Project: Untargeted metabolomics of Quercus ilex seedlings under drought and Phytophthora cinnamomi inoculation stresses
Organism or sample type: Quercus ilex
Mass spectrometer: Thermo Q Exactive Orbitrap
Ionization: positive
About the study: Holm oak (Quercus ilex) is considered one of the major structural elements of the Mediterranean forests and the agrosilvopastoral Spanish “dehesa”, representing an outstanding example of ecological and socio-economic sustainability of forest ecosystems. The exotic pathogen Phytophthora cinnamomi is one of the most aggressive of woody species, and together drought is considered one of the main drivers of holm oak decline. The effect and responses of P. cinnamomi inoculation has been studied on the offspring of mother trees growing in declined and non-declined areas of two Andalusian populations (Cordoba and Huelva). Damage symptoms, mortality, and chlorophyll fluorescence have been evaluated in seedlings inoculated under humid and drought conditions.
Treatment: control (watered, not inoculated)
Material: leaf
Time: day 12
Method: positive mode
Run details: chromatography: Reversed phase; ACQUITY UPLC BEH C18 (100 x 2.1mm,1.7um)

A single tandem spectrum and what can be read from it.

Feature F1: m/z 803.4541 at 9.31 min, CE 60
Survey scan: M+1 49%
331.0998 100 C12H20NaO9+
803.4559 13 precursor
495.3445 13 C30H48NaO4+
332.1032 9
85.0283 4
71.0492 3
496.3491 3
185.0419 2
169.0472 1
Call: C42H68NaO13+; most likely C42H68O13 as [M+Na]+. No structure assigned. Class: Prenol lipids.
